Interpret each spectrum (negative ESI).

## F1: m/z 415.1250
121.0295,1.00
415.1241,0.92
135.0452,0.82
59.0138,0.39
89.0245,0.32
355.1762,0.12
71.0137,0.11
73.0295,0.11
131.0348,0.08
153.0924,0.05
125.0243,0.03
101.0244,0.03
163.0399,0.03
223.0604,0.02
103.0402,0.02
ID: Ion C18H23O11-, likely [M-H]- of C18H24O11; structure open. Energy setting: 27.5.
Peaks: m/z 415.1241 C18H23O11- precursor; m/z 153.0924 C9H13O2-; m/z 135.0452 C8H7O2-; m/z 131.0348 C5H7O4-; m/z 121.0295 C7H5O2-; m/z 89.0245 C3H5O3-; m/z 73.0295 C3H5O2-; m/z 71.0137 C3H3O2-; m/z 59.0138 C2H3O2-

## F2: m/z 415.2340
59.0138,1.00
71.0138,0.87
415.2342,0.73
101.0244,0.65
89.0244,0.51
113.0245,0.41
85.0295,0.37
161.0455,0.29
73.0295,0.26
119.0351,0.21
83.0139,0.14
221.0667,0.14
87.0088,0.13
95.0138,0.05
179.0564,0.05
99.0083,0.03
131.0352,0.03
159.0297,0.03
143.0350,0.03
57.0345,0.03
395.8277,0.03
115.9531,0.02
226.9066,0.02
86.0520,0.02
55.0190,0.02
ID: Ion C21H35O8-, likely [M-H]- of C21H36O8; structure open. Likely class: Prenol lipids. Energy setting: 27.5.
Peaks: m/z 415.2342 C21H35O8- precursor; m/z 221.0667 C8H13O7- (loss of C13H22O); m/z 179.0564 C6H11O6-; m/z 161.0455 C6H9O5-; m/z 119.0351 C4H7O4-; m/z 113.0245 C5H5O3-; m/z 101.0244 C4H5O3-; m/z 95.0138 C5H3O2-; m/z 89.0244 C3H5O3-; m/z 87.0088 C3H3O3-; m/z 85.0295 C4H5O2-; m/z 83.0139 C4H3O2-; m/z 73.0295 C3H5O2-; m/z 71.0138 C3H3O2-; m/z 59.0138 C2H3O2-

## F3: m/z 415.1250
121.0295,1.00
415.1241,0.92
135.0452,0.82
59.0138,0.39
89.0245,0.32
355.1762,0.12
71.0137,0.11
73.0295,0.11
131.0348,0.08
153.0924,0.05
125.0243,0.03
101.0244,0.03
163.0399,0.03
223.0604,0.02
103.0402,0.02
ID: Ion C18H23O11-, likely [M-H]- of C18H24O11; structure open. Energy setting: 27.5.
Peaks: m/z 415.1241 C18H23O11- precursor; m/z 153.0924 C9H13O2-; m/z 135.0452 C8H7O2-; m/z 131.0348 C5H7O4-; m/z 121.0295 C7H5O2-; m/z 89.0245 C3H5O3-; m/z 73.0295 C3H5O2-; m/z 71.0137 C3H3O2-; m/z 59.0138 C2H3O2-

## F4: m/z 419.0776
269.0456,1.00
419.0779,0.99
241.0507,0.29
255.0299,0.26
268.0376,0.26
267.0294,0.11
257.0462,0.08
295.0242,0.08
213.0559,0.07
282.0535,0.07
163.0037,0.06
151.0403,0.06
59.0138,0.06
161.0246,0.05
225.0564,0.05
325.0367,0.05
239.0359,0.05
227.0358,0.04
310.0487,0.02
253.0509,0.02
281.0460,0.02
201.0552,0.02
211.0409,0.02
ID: Ion C23H15O8-, likely [M-H]- of C23H16O8; structure open. Energy setting: 27.5.
Peaks: m/z 419.0779 C23H15O8- precursor; m/z 269.0456 C15H9O5- (loss of C8H6O3); m/z 268.0376 C15H8O5-•; m/z 257.0462 C14H9O5- (loss of C9H6O3); m/z 241.0507 C14H9O4- (loss of C9H6O4); m/z 227.0358 C13H7O4- (loss of C10H8O4); m/z 225.0564 C14H9O3- (loss of C9H6O5); m/z 213.0559 C13H9O3-; m/z 161.0246 C9H5O3-; m/z 151.0403 C8H7O3-; m/z 59.0138 C2H3O2-

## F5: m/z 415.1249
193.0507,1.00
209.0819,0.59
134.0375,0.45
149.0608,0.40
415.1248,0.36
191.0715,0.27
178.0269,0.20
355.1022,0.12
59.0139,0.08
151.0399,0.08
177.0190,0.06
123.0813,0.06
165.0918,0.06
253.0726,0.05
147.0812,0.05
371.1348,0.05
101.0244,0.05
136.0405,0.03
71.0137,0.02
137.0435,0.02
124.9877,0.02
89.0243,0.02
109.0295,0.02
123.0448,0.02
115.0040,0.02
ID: Ion formula C18H23O11-; adduct and structure open. Energy setting: 27.5.
Peaks: m/z 415.1248 C18H23O11- precursor; m/z 371.1348 C17H23O9- (loss of CO2); m/z 253.0726 C12H13O6- (loss of C6H10O5); m/z 209.0819 C11H13O4-; m/z 193.0507 C10H9O4-; m/z 191.0715 C11H11O3-; m/z 178.0269 C9H6O4-•; m/z 177.0190 C9H5O4-; m/z 165.0918 C10H13O2-; m/z 151.0399 C8H7O3-; m/z 149.0608 C9H9O2-; m/z 147.0812 C10H11O-; m/z 134.0375 C8H6O2-•; m/z 123.0813 C8H11O-; m/z 101.0244 C4H5O3-; m/z 59.0139 C2H3O2-

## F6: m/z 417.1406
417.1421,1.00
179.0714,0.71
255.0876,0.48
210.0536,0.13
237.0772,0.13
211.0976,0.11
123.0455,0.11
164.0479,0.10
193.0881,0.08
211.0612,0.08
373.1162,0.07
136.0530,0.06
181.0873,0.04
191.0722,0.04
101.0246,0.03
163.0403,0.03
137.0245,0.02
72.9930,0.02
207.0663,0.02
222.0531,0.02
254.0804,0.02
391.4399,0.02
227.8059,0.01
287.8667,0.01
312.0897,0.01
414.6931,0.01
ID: Ion C18H25O11-, likely [M-H]- of C18H26O11; structure open. Energy setting: 27.5.
Peaks: m/z 417.1421 C18H25O11- precursor; m/z 255.0876 C12H15O6- (loss of C6H10O5); m/z 237.0772 C12H13O5- (loss of C6H12O6); m/z 211.0976 C11H15O4-; m/z 211.0612 C10H11O5-; m/z 210.0536 C10H10O5-•; m/z 193.0881 C11H13O3-; m/z 191.0722 C11H11O3-; m/z 181.0873 C10H13O3-; m/z 179.0714 C10H11O3-; m/z 164.0479 C9H8O3-•; m/z 123.0455 C7H7O2-; m/z 101.0246 C4H5O3-

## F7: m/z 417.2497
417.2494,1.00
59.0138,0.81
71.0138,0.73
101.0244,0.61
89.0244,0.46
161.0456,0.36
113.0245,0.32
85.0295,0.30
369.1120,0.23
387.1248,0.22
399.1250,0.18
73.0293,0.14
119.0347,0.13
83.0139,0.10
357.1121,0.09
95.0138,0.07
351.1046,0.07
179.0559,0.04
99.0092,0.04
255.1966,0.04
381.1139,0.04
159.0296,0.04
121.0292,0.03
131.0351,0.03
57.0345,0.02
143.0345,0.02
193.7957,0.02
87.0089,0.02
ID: Ion C21H37O8-, likely [M-H]- of C21H38O8; structure open. Likely class: Prenol lipids. Energy setting: 27.5.
Peaks: m/z 417.2494 C21H37O8- precursor; m/z 255.1966 C15H27O3- (loss of C6H10O5); m/z 179.0559 C6H11O6-; m/z 161.0456 C6H9O5-; m/z 159.0296 C6H7O5-; m/z 121.0292 C7H5O2-; m/z 119.0347 C4H7O4-; m/z 113.0245 C5H5O3-; m/z 101.0244 C4H5O3-; m/z 99.0092 C4H3O3-; m/z 95.0138 C5H3O2-; m/z 89.0244 C3H5O3-; m/z 85.0295 C4H5O2-; m/z 83.0139 C4H3O2-; m/z 73.0293 C3H5O2-; m/z 71.0138 C3H3O2-; m/z 59.0138 C2H3O2-

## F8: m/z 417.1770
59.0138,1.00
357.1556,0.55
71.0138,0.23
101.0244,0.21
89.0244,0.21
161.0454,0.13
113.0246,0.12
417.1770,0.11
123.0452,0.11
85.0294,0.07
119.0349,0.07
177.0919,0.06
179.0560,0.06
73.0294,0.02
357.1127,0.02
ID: Ion formula C19H29O10-; adduct and structure open. Energy setting: 27.5.
Peaks: m/z 417.1770 C19H29O10- precursor; m/z 357.1556 C17H25O8- (loss of C2H4O2); m/z 179.0560 C6H11O6-; m/z 177.0919 C11H13O2-; m/z 161.0454 C6H9O5-; m/z 123.0452 C7H7O2-; m/z 119.0349 C4H7O4-; m/z 113.0246 C5H5O3-; m/z 101.0244 C4H5O3-; m/z 89.0244 C3H5O3-; m/z 85.0294 C4H5O2-; m/z 71.0138 C3H3O2-; m/z 59.0138 C2H3O2-

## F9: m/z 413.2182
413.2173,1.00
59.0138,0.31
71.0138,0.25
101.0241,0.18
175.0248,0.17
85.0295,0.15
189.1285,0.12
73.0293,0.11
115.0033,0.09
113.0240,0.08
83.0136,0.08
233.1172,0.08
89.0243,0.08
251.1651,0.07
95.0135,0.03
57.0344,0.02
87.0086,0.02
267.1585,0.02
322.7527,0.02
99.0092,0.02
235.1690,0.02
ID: Ion formula C21H33O8-; adduct and structure open. Likely class: Prenol lipids. Energy setting: 27.5.
Peaks: m/z 413.2173 C21H33O8- precursor; m/z 251.1651 C15H23O3- (loss of C6H10O5); m/z 189.1285 C13H17O-; m/z 175.0248 C6H7O6-; m/z 115.0033 C4H3O4-; m/z 113.0240 C5H5O3-; m/z 101.0241 C4H5O3-; m/z 99.0092 C4H3O3-; m/z 95.0135 C5H3O2-; m/z 89.0243 C3H5O3-; m/z 87.0086 C3H3O3-; m/z 85.0295 C4H5O2-; m/z 83.0136 C4H3O2-; m/z 73.0293 C3H5O2-; m/z 71.0138 C3H3O2-; m/z 59.0138 C2H3O2-; m/z 57.0344 C3H5O-

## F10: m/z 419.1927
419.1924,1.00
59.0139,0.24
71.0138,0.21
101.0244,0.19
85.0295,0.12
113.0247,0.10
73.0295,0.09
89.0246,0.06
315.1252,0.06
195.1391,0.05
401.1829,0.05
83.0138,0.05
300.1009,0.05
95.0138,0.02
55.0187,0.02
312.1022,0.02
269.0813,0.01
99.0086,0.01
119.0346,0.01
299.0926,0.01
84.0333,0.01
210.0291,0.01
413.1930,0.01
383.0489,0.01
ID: Ion C19H31O10-, likely [M-H]- of C19H32O10; structure open. Energy setting: 27.5.
Peaks: m/z 419.1924 C19H31O10- precursor; m/z 401.1829 C19H29O9- (loss of H2O); m/z 300.1009 C17H16O5-•; m/z 195.1391 C12H19O2-; m/z 119.0346 C4H7O4-; m/z 113.0247 C5H5O3-; m/z 101.0244 C4H5O3-; m/z 99.0086 C4H3O3-; m/z 95.0138 C5H3O2-; m/z 89.0246 C3H5O3-; m/z 85.0295 C4H5O2-; m/z 83.0138 C4H3O2-; m/z 73.0295 C3H5O2-; m/z 71.0138 C3H3O2-; m/z 59.0139 C2H3O2-; m/z 55.0187 C3H3O-

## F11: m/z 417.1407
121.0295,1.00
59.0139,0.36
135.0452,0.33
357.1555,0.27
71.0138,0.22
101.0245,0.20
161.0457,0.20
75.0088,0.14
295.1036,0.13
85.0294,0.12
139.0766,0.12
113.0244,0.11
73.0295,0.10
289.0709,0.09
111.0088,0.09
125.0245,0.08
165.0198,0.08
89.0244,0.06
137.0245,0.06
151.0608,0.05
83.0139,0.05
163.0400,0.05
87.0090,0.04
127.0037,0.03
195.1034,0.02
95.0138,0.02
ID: Ion C18H25O11-, likely [M-H]- of C18H26O11; structure open. Energy setting: 27.5.
Structure candidates for C18H26O11 [M-H]-, most likely first: 0.13 O=C(OCC1OC(OCC(O)C(O)C(O)CO)C(O)C(O)C1O)c1ccccc1 (in silico); 0.87 something else
Peaks: m/z 295.1036 C11H19O9- (loss of C7H6O2); m/z 165.0198 C8H5O4-; m/z 163.0400 C9H7O3-; m/z 161.0457 C6H9O5-; m/z 151.0608 C5H11O5-; m/z 139.0766 C8H11O2-; m/z 137.0245 C7H5O3-; m/z 135.0452 C8H7O2-; m/z 125.0245 C6H5O3-; m/z 121.0295 C7H5O2-; m/z 113.0244 C5H5O3-; m/z 111.0088 C5H3O3-; m/z 101.0245 C4H5O3-; m/z 89.0244 C3H5O3-; m/z 85.0294 C4H5O2-; m/z 83.0139 C4H3O2-; m/z 75.0088 C2H3O3-; m/z 73.0295 C3H5O2-; m/z 71.0138 C3H3O2-; m/z 59.0139 C2H3O2-

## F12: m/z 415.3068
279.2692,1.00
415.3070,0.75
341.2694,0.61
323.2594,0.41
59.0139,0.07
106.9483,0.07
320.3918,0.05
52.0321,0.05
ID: Ion formula C23H43O6-; adduct and structure open. Energy setting: 27.5.
Peaks: m/z 415.3070 C23H43O6- precursor; m/z 341.2694 C20H37O4- (loss of C3H6O2); m/z 323.2594 C20H35O3- (loss of C3H8O3); m/z 279.2692 C19H35O- (loss of C4H8O5); m/z 59.0139 C2H3O2-

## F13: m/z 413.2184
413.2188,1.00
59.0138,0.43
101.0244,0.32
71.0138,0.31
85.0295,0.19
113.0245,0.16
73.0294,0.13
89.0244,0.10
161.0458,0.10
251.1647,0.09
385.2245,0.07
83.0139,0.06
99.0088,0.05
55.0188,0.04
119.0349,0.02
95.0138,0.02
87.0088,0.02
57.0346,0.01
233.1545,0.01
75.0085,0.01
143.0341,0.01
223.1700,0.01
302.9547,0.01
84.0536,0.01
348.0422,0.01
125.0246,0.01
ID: Ion formula C21H33O8-; adduct and structure open. Likely class: Prenol lipids. Energy setting: 27.5.
Peaks: m/z 413.2188 C21H33O8- precursor; m/z 385.2245 C20H33O7- (loss of CO); m/z 251.1647 C15H23O3- (loss of C6H10O5); m/z 161.0458 C6H9O5-; m/z 119.0349 C4H7O4-; m/z 113.0245 C5H5O3-; m/z 101.0244 C4H5O3-; m/z 99.0088 C4H3O3-; m/z 95.0138 C5H3O2-; m/z 89.0244 C3H5O3-; m/z 87.0088 C3H3O3-; m/z 85.0295 C4H5O2-; m/z 83.0139 C4H3O2-; m/z 73.0294 C3H5O2-; m/z 71.0138 C3H3O2-; m/z 59.0138 C2H3O2-; m/z 55.0188 C3H3O-

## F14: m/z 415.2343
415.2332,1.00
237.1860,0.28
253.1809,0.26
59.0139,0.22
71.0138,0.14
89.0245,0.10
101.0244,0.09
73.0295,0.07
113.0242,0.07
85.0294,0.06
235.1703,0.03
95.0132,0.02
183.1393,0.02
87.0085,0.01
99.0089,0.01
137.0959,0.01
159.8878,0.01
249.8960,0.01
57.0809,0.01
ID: Ion C21H35O8-, likely [M-H]- of C21H36O8; structure open. Energy setting: 27.5.
Peaks: m/z 415.2332 C21H35O8- precursor; m/z 253.1809 C15H25O3- (loss of C6H10O5); m/z 237.1860 C15H25O2- (loss of C6H10O6); m/z 235.1703 C15H23O2- (loss of C6H12O6); m/z 183.1393 C11H19O2-; m/z 113.0242 C5H5O3-; m/z 101.0244 C4H5O3-; m/z 99.0089 C4H3O3-; m/z 95.0132 C5H3O2-; m/z 89.0245 C3H5O3-; m/z 87.0085 C3H3O3-; m/z 85.0294 C4H5O2-; m/z 73.0295 C3H5O2-; m/z 71.0138 C3H3O2-; m/z 59.0139 C2H3O2-

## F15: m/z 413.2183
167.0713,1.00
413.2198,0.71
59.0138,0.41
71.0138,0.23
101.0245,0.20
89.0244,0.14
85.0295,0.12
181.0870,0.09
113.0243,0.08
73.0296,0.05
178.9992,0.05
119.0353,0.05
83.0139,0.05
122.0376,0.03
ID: Ion formula C21H33O8-; adduct and structure open. Energy setting: 27.5.
Peaks: m/z 413.2198 C21H33O8- precursor; m/z 181.0870 C10H13O3-; m/z 167.0713 C9H11O3-; m/z 119.0353 C4H7O4-; m/z 113.0243 C5H5O3-; m/z 101.0245 C4H5O3-; m/z 89.0244 C3H5O3-; m/z 85.0295 C4H5O2-; m/z 83.0139 C4H3O2-; m/z 73.0296 C3H5O2-; m/z 71.0138 C3H3O2-; m/z 59.0138 C2H3O2-

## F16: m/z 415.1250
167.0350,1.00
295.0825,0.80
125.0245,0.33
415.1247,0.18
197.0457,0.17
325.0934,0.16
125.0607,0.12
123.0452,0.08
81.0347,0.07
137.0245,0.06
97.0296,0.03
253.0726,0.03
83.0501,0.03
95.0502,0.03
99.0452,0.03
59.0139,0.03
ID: Ion C18H23O11-, likely [M-H]- of C18H24O11; structure open. Energy setting: 27.5.
Peaks: m/z 415.1247 C18H23O11- precursor; m/z 325.0934 C15H17O8- (loss of C3H6O3); m/z 295.0825 C14H15O7- (loss of C4H8O4); m/z 197.0457 C9H9O5-; m/z 167.0350 C8H7O4-; m/z 137.0245 C7H5O3-; m/z 125.0607 C7H9O2-; m/z 125.0245 C6H5O3-; m/z 123.0452 C7H7O2-; m/z 81.0347 C5H5O-

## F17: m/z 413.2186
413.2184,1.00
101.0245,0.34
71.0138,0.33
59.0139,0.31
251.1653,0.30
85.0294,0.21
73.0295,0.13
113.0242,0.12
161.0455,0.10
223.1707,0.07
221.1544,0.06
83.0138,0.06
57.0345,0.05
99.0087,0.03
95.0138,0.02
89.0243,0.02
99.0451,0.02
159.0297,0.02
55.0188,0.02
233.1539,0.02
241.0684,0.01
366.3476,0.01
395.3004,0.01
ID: Ion formula C21H33O8-; adduct and structure open. Likely class: Prenol lipids. Energy setting: 27.5.
Peaks: m/z 413.2184 C21H33O8- precursor; m/z 251.1653 C15H23O3- (loss of C6H10O5); m/z 223.1707 C14H23O2- (loss of C7H10O6); m/z 221.1544 C14H21O2- (loss of C7H12O6); m/z 161.0455 C6H9O5-; m/z 159.0297 C6H7O5-; m/z 113.0242 C5H5O3-; m/z 101.0245 C4H5O3-; m/z 99.0451 C5H7O2-; m/z 99.0087 C4H3O3-; m/z 95.0138 C5H3O2-; m/z 89.0243 C3H5O3-; m/z 85.0294 C4H5O2-; m/z 83.0138 C4H3O2-; m/z 73.0295 C3H5O2-; m/z 71.0138 C3H3O2-; m/z 59.0139 C2H3O2-; m/z 57.0345 C3H5O-; m/z 55.0188 C3H3O-

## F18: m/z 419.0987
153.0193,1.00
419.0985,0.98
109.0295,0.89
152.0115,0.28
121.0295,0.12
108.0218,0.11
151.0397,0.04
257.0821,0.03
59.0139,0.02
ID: Ion C20H19O10-, likely [M-H]- of C20H20O10; structure open. Energy setting: 27.5.
Peaks: m/z 419.0985 C20H19O10- precursor; m/z 153.0193 C7H5O4-; m/z 152.0115 C7H4O4-•; m/z 121.0295 C7H5O2-; m/z 109.0295 C6H5O2-; m/z 108.0218 C6H4O2-•

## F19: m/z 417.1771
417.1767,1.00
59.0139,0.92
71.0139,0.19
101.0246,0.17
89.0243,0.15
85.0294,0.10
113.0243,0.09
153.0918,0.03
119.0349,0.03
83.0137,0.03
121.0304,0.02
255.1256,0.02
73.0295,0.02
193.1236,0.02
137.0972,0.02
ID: Ion formula C19H29O10-; adduct and structure open. Energy setting: 27.5.
Peaks: m/z 417.1767 C19H29O10- precursor; m/z 113.0243 C5H5O3-; m/z 101.0246 C4H5O3-; m/z 89.0243 C3H5O3-; m/z 85.0294 C4H5O2-; m/z 71.0139 C3H3O2-; m/z 59.0139 C2H3O2-

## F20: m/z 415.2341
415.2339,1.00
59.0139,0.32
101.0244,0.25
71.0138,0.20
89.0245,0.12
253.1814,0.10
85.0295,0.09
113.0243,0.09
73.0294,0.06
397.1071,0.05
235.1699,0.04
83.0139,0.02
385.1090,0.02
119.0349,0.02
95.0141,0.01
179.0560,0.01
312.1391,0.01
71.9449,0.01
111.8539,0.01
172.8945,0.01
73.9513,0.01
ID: Ion C21H35O8-, likely [M-H]- of C21H36O8; structure open. Likely class: Prenol lipids. Energy setting: 27.5.
Peaks: m/z 415.2339 C21H35O8- precursor; m/z 253.1814 C15H25O3- (loss of C6H10O5); m/z 235.1699 C15H23O2- (loss of C6H12O6); m/z 119.0349 C4H7O4-; m/z 113.0243 C5H5O3-; m/z 101.0244 C4H5O3-; m/z 89.0245 C3H5O3-; m/z 85.0295 C4H5O2-; m/z 83.0139 C4H3O2-; m/z 73.0294 C3H5O2-; m/z 71.0138 C3H3O2-; m/z 59.0139 C2H3O2-

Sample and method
Source given for the study: Taxus wallichiana var. chinensis
MS platform: Q Exactive
Dataset: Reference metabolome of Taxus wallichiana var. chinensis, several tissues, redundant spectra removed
